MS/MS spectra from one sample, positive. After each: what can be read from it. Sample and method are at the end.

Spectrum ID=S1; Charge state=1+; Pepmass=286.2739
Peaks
	57.0705: 8 [C4H9+]
	71.0858: 4
	84.9599: 22
	86.0600: 27 [C4H8NO+]
	99.0443: 6 [C5H7O2+]
	100.0755: 8 [C5H10NO+]
	104.0702: 4 [C4H10NO2+]
	218.8683: 8
	219.8749: 4
	220.8851: 11
	240.8720: 9
	257.8788: 5
	258.1479: 4
	258.8806: 9
	268.2634: 100 [C17H34NO+ loss of H2O]
	271.8848: 4
	286.2734: 81 [precursor]
//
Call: Ion C17H36NO2+, likely [M+H]+ of C17H35NO2; structure open. Confidence 0.93. It comes off at 757 s. Collision energy 32.

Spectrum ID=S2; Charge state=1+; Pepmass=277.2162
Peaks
	57.0704: 11 [C4H9+]
	67.0543: 4
	69.0701: 3
	72.9374: 5
	79.0543: 4
	81.0704: 6 [C6H9+]
	84.9594: 5
	93.0699: 9 [C7H9+]
	95.0859: 6 [C7H11+]
	107.0857: 9 [C8H11+]
	109.1010: 6 [C8H13+]
	119.0852: 3
	121.1019: 9 [C9H13+]
	131.0844: 3
	133.1016: 4 [C10H13+]
	135.1173: 8 [C10H15+]
	147.1171: 4 [C11H15+]
	149.1341: 6
	165.1272: 6 [C11H17O+]
	179.1078: 15 [C11H15O2+ loss of C7H14]
	190.8724: 6
	208.8831: 8
	218.8674: 3
	235.1692: 100 [C15H23O2+ loss of C3H6]
	241.1954: 3
	245.1525: 6
	259.2059: 8 [C18H27O+ loss of H2O]
	262.9297: 4
//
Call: The ion is C18H29O2+. Confidence 1.00. It comes off at 760 s. Collision energy 32.

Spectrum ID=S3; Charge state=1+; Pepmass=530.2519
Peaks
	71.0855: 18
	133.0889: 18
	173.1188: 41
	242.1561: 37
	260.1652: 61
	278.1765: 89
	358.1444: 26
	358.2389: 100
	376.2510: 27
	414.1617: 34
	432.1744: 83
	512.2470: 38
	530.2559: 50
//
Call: Not annotated. It comes off at 765 s. Collision energy 32.

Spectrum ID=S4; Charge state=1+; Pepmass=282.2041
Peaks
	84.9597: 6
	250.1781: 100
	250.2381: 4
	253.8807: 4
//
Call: No annotation. It comes off at 766 s. Collision energy 32.

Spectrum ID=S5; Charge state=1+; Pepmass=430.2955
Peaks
	94.0653: 1 [C6H8N+]
	119.0730: 1
	132.0812: 1 [C9H10N+]
	133.0872: 1
	145.0893: 1
	146.0964: 1
	158.0971: 1 [C11H12N+]
	160.1118: 1 [C11H14N+]
	162.1271: 1 [C11H16N+]
	173.1296: 1
	188.1444: 1 [C13H18N+]
	189.1520: 2 [C13H19N+•]
	194.1199: 1
	200.1425: 2
	201.1515: 17 [C14H19N+•]
	202.1590: 1 [C14H20N+]
	232.1337: 2 [C14H18NO2+]
	233.1410: 1
	246.1497: 4 [C15H20NO2+]
	247.1571: 10 [C15H21NO2+•]
	258.2208: 5
	260.1652: 4 [C16H22NO2+]
	274.1789: 1
	303.2201: 6 [C19H29NO2+•]
	304.2267: 2 [C19H30NO2+]
	384.2879: 4
	412.2911: 1
	430.2954: 100 [precursor]
//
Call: The ion is C26H40NO4+. Confidence 0.95. It comes off at 768 s. Collision energy 32.

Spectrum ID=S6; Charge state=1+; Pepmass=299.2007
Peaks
	105.0700: 4 [C8H9+]
	117.0705: 4 [C9H9+]
	129.0697: 4 [C10H9+]
	131.0858: 4 [C10H11+]
	133.0650: 5 [C9H9O+]
	143.0852: 4 [C11H11+]
	145.0648: 7 [C10H9O+]
	147.0806: 4 [C10H11O+]
	155.0858: 6 [C12H11+]
	159.0807: 14 [C11H11O+]
	169.1006: 8 [C13H13+]
	173.0965: 4 [C12H13O+]
	183.1173: 6 [C14H15+]
	185.0965: 4 [C13H13O+]
	197.0962: 5 [C14H13O+]
	197.1337: 4
	201.1279: 4 [C14H17O+ loss of C6H10O]
	203.1432: 6 [C14H19O+ loss of C6H8O]
	207.1171: 3
	211.1115: 6 [C15H15O+ loss of C5H12O]
	215.1441: 27 [C15H19O+ loss of C5H8O]
	225.1238: 4
	239.1838: 4
	253.1987: 5
	263.1783: 5
	271.2074: 4
	281.1898: 24 [C20H25O+ loss of H2O]
	299.1997: 100 [precursor]
//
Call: The ion is C20H27O2+. May be an in-source fragment. Confidence 1.00. It comes off at 768 s. Collision energy 32.

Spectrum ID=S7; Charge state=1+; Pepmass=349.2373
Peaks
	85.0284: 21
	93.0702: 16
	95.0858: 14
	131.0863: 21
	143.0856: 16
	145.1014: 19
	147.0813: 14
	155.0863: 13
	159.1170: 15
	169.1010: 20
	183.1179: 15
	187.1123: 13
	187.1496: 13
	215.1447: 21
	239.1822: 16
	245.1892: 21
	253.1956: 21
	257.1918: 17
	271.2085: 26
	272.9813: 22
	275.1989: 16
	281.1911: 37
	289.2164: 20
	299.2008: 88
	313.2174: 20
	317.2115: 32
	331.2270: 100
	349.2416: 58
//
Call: No confident match or formula. It comes off at 769 s. Collision energy 32.

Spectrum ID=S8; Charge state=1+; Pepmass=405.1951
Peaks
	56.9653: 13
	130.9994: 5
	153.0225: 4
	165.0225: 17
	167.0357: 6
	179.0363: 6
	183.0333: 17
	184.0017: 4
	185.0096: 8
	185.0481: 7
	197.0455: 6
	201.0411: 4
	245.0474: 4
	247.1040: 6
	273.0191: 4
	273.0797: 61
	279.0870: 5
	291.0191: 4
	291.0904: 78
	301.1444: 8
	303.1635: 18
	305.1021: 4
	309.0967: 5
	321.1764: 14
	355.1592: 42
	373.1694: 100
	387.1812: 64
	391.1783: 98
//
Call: Unknown. It comes off at 769 s. Collision energy 32.

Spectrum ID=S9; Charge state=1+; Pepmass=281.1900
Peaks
	84.9594: 2
	129.0690: 2 [C10H9+]
	141.0699: 2 [C11H9+]
	147.1164: 2 [C11H15+]
	155.0855: 4 [C12H11+]
	165.0936: 4
	167.0859: 3 [C13H11+]
	169.1008: 5 [C13H13+]
	179.0865: 3 [C14H11+]
	181.1006: 2 [C14H13+]
	183.0804: 3 [C13H11O+ loss of C7H14]
	183.1173: 4 [C14H15+ loss of C6H10O]
	185.0949: 2
	193.1020: 3 [C15H13+ loss of C5H12O]
	197.0964: 9 [C14H13O+ loss of C6H12]
	197.1340: 3
	199.1131: 2
	207.1186: 6
	208.8826: 2
	211.1111: 11 [C15H15O+ loss of C5H10]
	221.1330: 2 [C17H17+ loss of C3H8O]
	225.1279: 7 [C16H17O+ loss of C4H8]
	237.1645: 3 [C18H21+ loss of C2H4O]
	239.1396: 2
	250.1794: 2
	253.1963: 3 [C19H25+ loss of CO]
	263.1790: 9 [C20H23+ loss of H2O]
	281.1901: 100 [precursor]
//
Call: The ion is C20H25O+. May be an in-source fragment. Confidence 0.97. May be an in-source fragment of S6. It comes off at 769 s. Collision energy 32.

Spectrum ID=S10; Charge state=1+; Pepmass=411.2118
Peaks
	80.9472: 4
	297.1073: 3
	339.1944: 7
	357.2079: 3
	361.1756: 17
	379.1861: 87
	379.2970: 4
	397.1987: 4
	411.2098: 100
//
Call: Unknown. It comes off at 769 s. Collision energy 32.

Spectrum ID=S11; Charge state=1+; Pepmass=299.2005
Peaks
	105.0699: 3 [C8H9+]
	117.0701: 3 [C9H9+]
	129.0703: 4 [C10H9+]
	131.0853: 4 [C10H11+]
	133.0656: 4 [C9H9O+]
	145.0646: 6 [C10H9O+]
	147.0799: 3 [C10H11O+]
	155.0857: 6 [C12H11+]
	159.0807: 7 [C11H11O+]
	169.1009: 6 [C13H13+]
	173.0960: 4 [C12H13O+]
	183.1169: 5 [C14H15+]
	185.0962: 7 [C13H13O+]
	197.0956: 5 [C14H13O+]
	197.1333: 4 [C15H17+]
	201.1277: 9 [C14H17O+ loss of C6H10O]
	203.1430: 4 [C14H19O+ loss of C6H8O]
	211.1103: 9
	215.1050: 3
	215.1434: 17 [C15H19O+ loss of C5H8O]
	225.1252: 4
	229.1217: 3 [C15H17O2+ loss of C5H10]
	239.1856: 5
	253.1980: 5
	263.1785: 4
	271.2084: 4
	281.1900: 25 [C20H25O+ loss of H2O]
	299.2005: 100 [precursor]
//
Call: The ion is C20H27O2+. May be an in-source fragment. Confidence 1.00. It comes off at 772 s. Collision energy 32.

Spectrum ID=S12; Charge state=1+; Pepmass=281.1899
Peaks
	84.9595: 2
	95.0852: 2 [C7H11+]
	129.0705: 3 [C10H9+]
	131.0869: 2
	143.0864: 2 [C11H11+]
	155.0861: 4 [C12H11+]
	165.0914: 4
	167.0864: 4 [C13H11+]
	169.1025: 5
	171.0809: 2 [C12H11O+]
	181.1012: 2 [C14H13+]
	183.0815: 5 [C13H11O+ loss of C7H14]
	183.1177: 5 [C14H15+ loss of C6H10O]
	193.1013: 4 [C15H13+ loss of C5H12O]
	195.1177: 2 [C15H15+ loss of C5H10O]
	197.0963: 7 [C14H13O+ loss of C6H12]
	197.1342: 4
	199.1120: 2 [C14H15O+ loss of C6H10]
	207.1179: 4 [C16H15+ loss of C4H10O]
	211.1113: 17 [C15H15O+ loss of C5H10]
	224.1189: 2 [C16H16O+•]
	225.1257: 7
	237.1630: 2 [C18H21+ loss of C2H4O]
	239.1419: 3
	253.1951: 4 [C19H25+ loss of CO]
	253.8819: 2
	263.1806: 8 [C20H23+ loss of H2O]
	281.1900: 100 [precursor]
//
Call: The ion is C20H25O+. May be an in-source fragment. Confidence 0.97. It comes off at 773 s. Collision energy 32.

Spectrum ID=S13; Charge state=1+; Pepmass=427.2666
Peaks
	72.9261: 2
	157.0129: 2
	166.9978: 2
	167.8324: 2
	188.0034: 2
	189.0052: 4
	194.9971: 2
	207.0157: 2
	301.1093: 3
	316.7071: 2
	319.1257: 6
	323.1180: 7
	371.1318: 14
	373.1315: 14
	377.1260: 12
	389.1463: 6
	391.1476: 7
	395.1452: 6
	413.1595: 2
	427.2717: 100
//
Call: No confident match or formula. It comes off at 775 s. Collision energy 32.

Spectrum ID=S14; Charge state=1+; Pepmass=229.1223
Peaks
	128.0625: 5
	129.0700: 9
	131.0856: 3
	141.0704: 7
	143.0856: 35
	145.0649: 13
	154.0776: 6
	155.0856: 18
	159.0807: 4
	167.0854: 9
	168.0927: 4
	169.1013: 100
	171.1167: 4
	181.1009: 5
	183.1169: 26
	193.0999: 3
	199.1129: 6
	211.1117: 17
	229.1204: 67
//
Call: Not annotated. It comes off at 775 s. Collision energy 32.

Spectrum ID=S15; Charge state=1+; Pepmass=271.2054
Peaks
	81.0699: 2 [C6H9+]
	95.0854: 2 [C7H11+]
	105.0697: 3 [C8H9+]
	117.0700: 5 [C9H9+]
	119.0856: 2 [C9H11+]
	129.0688: 2
	131.0857: 7 [C10H11+]
	133.0647: 2 [C9H9O+]
	141.0697: 3 [C11H9+]
	143.0857: 2 [C11H11+]
	145.0650: 2 [C10H9O+]
	145.1018: 4 [C11H13+]
	155.0859: 2 [C12H11+]
	157.1012: 2 [C12H13+]
	159.0824: 3
	159.1173: 2 [C12H15+]
	169.1006: 5 [C13H13+]
	171.1158: 2
	173.0968: 6 [C12H13O+ loss of C7H14]
	173.1332: 3 [C13H17+ loss of C6H10O]
	183.1178: 7 [C14H15+ loss of C5H12O]
	187.1121: 6 [C13H15O+ loss of C6H12]
	187.1495: 9
	197.1333: 4 [C15H17+ loss of C4H10O]
	201.1268: 6 [C14H17O+ loss of C5H10]
	215.1416: 3
	253.1953: 11 [C19H25+ loss of H2O]
	271.2062: 100 [precursor]
//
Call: The ion is C19H27O+. May be an in-source fragment. Confidence 1.00. It comes off at 775 s. Collision energy 32.

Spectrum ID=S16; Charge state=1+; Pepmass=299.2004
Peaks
	67.0542: 4 [C5H7+]
	79.0541: 4 [C6H7+]
	91.0539: 4 [C7H7+]
	105.0700: 5 [C8H9+]
	109.0649: 4 [C7H9O+]
	117.0702: 7 [C9H9+]
	129.0696: 5 [C10H9+]
	131.0859: 7 [C10H11+]
	133.0650: 9 [C9H9O+]
	143.0858: 4 [C11H11+]
	145.0650: 14 [C10H9O+]
	147.0808: 7 [C10H11O+]
	155.0858: 9 [C12H11+]
	159.0806: 32 [C11H11O+]
	169.1008: 10 [C13H13+]
	173.0962: 5 [C12H13O+]
	183.1174: 8 [C14H15+]
	191.1418: 8
	197.0960: 7 [C14H13O+]
	197.1339: 4
	203.1436: 17 [C14H19O+ loss of C6H8O]
	211.1104: 9
	215.1431: 61 [C15H19O+ loss of C5H8O]
	229.1219: 5 [C15H17O2+ loss of C5H10]
	253.1969: 7
	263.1790: 5 [C20H23+ loss of 2 H2O]
	281.1896: 32 [C20H25O+ loss of H2O]
	299.2005: 100 [precursor]
//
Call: The ion is C20H27O2+. May be an in-source fragment. Confidence 1.00. It comes off at 776 s. Collision energy 32.

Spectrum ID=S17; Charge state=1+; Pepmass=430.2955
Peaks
	117.0707: 1 [C9H9+]
	118.0779: 2
	132.0807: 1
	144.0806: 1
	188.1429: 1
	189.1536: 1
	200.1441: 1
	201.1512: 28 [C14H19N+•]
	202.1592: 1 [C14H20N+]
	232.1339: 2 [C14H18NO2+]
	233.1391: 1
	244.1364: 1
	246.1464: 3
	247.1564: 15 [C15H21NO2+•]
	258.2201: 3
	260.1642: 3 [C16H22NO2+]
	303.2207: 5 [C19H29NO2+•]
	304.2239: 2
	315.2175: 1
	368.1470: 1
	384.2890: 4 [C25H38NO2+ loss of CH2O2]
	412.1463: 1
	412.2777: 1
	430.2955: 100 [precursor]
//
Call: The ion is C26H40NO4+. Confidence 0.95. It comes off at 777 s. Collision energy 32.

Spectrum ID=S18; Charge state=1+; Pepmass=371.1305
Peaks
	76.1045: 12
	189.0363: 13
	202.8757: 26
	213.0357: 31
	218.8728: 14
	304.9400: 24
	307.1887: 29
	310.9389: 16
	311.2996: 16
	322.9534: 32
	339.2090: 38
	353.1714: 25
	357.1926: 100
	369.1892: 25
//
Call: No annotation. It comes off at 777 s. Collision energy 32.

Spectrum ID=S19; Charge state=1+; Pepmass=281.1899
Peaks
	80.9475: 2
	84.9599: 5
	95.0859: 2 [C7H11+]
	109.1012: 2 [C8H13+]
	155.0861: 3 [C12H11+]
	165.0911: 5
	167.0863: 3 [C13H11+]
	169.1029: 5
	181.1023: 2 [C14H13+]
	183.0802: 4 [C13H11O+ loss of C7H14]
	183.1162: 4 [C14H15+ loss of C6H10O]
	185.0953: 2 [C13H13O+ loss of C7H12]
	193.1014: 2 [C15H13+ loss of C5H12O]
	197.0961: 6 [C14H13O+ loss of C6H12]
	197.1324: 4 [C15H17+ loss of C5H8O]
	207.1180: 5 [C16H15+ loss of C4H10O]
	208.8835: 3
	211.1114: 13 [C15H15O+ loss of C5H10]
	225.1263: 7
	225.8862: 2
	226.8901: 2
	237.1635: 2 [C18H21+ loss of C2H4O]
	239.1410: 3
	250.1794: 3
	253.1965: 5
	253.8843: 3
	263.1778: 8
	281.1896: 100 [precursor]
//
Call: The ion is C20H25O+. May be an in-source fragment. Confidence 0.99. It comes off at 778 s. Collision energy 32.

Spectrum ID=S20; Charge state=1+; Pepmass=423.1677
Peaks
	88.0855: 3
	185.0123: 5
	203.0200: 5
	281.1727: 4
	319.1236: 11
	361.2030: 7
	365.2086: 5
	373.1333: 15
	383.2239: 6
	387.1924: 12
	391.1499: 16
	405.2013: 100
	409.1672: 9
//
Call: No annotation. It comes off at 778 s. Collision energy 32.

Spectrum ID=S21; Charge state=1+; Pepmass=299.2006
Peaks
	91.0542: 4 [C7H7+]
	105.0698: 6 [C8H9+]
	129.0704: 3 [C10H9+]
	131.0852: 3 [C10H11+]
	133.0649: 5 [C9H9O+]
	143.0859: 3 [C11H11+]
	147.0808: 5 [C10H11O+]
	155.0858: 4 [C12H11+]
	159.0807: 4 [C11H11O+]
	161.1328: 5 [C12H17+]
	167.0854: 3 [C13H11+]
	169.1013: 4 [C13H13+]
	173.0962: 4 [C12H13O+]
	173.1327: 3 [C13H17+]
	183.1172: 4 [C14H15+]
	185.0966: 11 [C13H13O+]
	187.1118: 3 [C13H15O+]
	193.1019: 3
	201.1282: 3 [C14H17O+ loss of C6H10O]
	203.1434: 7 [C14H19O+ loss of C6H8O]
	207.1167: 4
	211.1100: 3
	215.1440: 13 [C15H19O+ loss of C5H8O]
	225.1267: 3 [C16H17O+ loss of C4H10O]
	239.1824: 3
	263.1795: 5 [C20H23+ loss of 2 H2O]
	281.1895: 15 [C20H25O+ loss of H2O]
	299.2006: 100 [precursor]
//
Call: The ion is C20H27O2+. Confidence 1.00. It comes off at 781 s. Collision energy 32.

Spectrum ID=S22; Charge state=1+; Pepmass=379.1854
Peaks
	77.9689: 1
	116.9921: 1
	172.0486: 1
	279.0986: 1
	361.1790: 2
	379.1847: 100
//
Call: Not annotated. It comes off at 781 s. Collision energy 32.

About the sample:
Mass spectrometer: Thermo Q Exactive HF-X Orbitrap
Preparation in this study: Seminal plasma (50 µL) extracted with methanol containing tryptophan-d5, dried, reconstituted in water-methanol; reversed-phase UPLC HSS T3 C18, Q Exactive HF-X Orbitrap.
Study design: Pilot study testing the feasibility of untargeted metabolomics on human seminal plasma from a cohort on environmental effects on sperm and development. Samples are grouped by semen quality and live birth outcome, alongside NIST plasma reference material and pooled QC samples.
Run type: pooled QC
Sample: chromatography: Reversed phase; Acquity UPLC HSS T3 C18 (100 x 2.1mm, 1.8um); material: Seminal plasma
Project: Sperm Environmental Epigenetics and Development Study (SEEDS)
